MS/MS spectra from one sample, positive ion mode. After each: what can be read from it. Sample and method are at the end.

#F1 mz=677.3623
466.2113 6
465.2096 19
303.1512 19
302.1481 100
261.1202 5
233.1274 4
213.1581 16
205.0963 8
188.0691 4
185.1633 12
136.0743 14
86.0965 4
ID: Likely formula C36H48N6O7 ([M+H]+, ion C36H49N6O7+). Likely class: Polypeptides. tR 264 s.
Peak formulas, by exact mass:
- 86.0965 C5H12N+
- 136.0743 C8H10NO+
- 185.1633 C10H21N2O+
- 205.0963 C11H13N2O2+
- 213.1581 C11H21N2O2+
- 233.1274 C13H17N2O2+
- 302.1481 C16H20N3O3+
Chance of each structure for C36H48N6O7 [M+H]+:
- CCC(C)C(N)C(=O)NC(C(=O)NC(Cc1ccc(O)cc1)C(=O)N1CCCC1C(=O)NC(Cc1c[nH]c2ccccc12)C(=O)O)C(C)C: 20%
- CCC(C)C(NC(=O)C(N)C(C)C)C(=O)NC(Cc1ccc(O)cc1)C(=O)N1CCCC1C(=O)NC(Cc1c[nH]c2ccccc12)C(=O)O (in silico): 13%
- none of these: 67%

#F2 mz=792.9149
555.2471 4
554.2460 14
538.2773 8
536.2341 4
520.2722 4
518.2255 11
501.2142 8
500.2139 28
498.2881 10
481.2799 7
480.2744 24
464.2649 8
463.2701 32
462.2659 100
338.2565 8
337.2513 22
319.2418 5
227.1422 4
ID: Unknown. tR 291 s.

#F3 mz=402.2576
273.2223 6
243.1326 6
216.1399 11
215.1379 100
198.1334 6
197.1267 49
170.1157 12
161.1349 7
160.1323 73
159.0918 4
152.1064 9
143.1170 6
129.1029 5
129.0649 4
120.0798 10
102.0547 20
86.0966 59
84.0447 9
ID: Likely formula C19H35N3O6 ([M+H]+, ion C19H36N3O6+). Likely class: Polypeptides. tR 266 s.
Peak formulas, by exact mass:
- 84.0447 C4H6NO+
- 86.0966 C5H12N+
- 102.0547 C4H8NO2+
- 129.0649 C5H9N2O2+
- 143.1170 C7H15N2O+
- 152.1064 C9H14NO+
- 159.0918 C10H11N2+
- 160.1323 C8H18NO2+
- 197.1267 C10H17N2O2+
- 215.1379 C10H19N2O3+
- 243.1326 C11H19N2O4+

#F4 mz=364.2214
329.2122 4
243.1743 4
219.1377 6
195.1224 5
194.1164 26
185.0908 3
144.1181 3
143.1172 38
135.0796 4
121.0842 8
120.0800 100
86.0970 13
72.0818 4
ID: Likely formula C19H29N3O4 ([M+H]+, ion C19H30N3O4+). tR 271 s.
Peak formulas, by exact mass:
- 86.0970 C5H12N+
- 135.0796 C9H11O+
- 143.1172 C7H15N2O+
- 194.1164 C11H16NO2+
- 219.1377 C14H19O2+

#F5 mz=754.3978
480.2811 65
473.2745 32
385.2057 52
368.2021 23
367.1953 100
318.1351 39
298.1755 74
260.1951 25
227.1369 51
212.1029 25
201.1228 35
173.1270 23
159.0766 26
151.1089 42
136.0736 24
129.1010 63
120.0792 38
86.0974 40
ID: Level 4: C41H49F2N9O3 | [M+H]+. tR 283 s.
Peak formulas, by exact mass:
- 159.0766 C6H11N2O3+
- 201.1228 C9H17N2O3+
- 212.1029 C9H14N3O3+

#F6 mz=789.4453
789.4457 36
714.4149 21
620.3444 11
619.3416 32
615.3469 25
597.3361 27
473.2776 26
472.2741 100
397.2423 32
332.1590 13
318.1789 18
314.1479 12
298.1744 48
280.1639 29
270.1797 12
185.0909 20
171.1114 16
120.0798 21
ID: Likely formula C38H60N8O10 ([M+H]+, ion C38H61N8O10+). tR 260 s.
Peak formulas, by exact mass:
- 171.1114 C8H15N2O2+
- 185.0909 C8H13N2O3+
- 270.1797 C13H24N3O3+
- 280.1639 C14H22N3O3+
- 298.1744 C14H24N3O4+
- 314.1479 C17H20N3O3+
- 714.4149 C36H56N7O8+ loss of C2H5NO2
- 789.4457 C38H61N8O10+ (precursor)

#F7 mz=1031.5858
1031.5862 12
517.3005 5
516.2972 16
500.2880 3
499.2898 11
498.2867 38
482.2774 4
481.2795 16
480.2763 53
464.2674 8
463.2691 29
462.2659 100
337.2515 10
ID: The ion is C52H91N2O14S2+. Likely class: Steroids and steroid derivatives. tR 287 s.

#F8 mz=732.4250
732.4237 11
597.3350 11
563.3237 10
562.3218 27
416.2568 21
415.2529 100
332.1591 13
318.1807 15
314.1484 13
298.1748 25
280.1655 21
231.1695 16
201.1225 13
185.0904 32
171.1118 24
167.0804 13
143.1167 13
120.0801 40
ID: Likely formula C36H57N7O9 ([M+H]+, ion C36H58N7O9+). tR 270 s.
Peak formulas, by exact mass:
- 143.1167 C7H15N2O+
- 167.0804 C8H11N2O2+
- 171.1118 C8H15N2O2+
- 201.1225 C9H17N2O3+
- 231.1695 C11H23N2O3+
- 280.1655 C14H22N3O3+
- 314.1484 C17H20N3O3+
- 318.1807 C17H24N3O3+
- 415.2529 C19H35N4O6+
- 562.3218 C28H44N5O7+
- 732.4237 C36H58N7O9+ (precursor)

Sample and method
Source given for the study: food metagenome
Acquired on: maXis
Study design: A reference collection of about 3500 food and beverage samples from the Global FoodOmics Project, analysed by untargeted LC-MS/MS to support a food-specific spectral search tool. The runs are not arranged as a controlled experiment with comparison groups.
Extract: ethanol
Method: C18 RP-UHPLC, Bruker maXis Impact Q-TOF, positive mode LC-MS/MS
Material: food and beverage
Title: Global Foodomics dataset 3500
Repository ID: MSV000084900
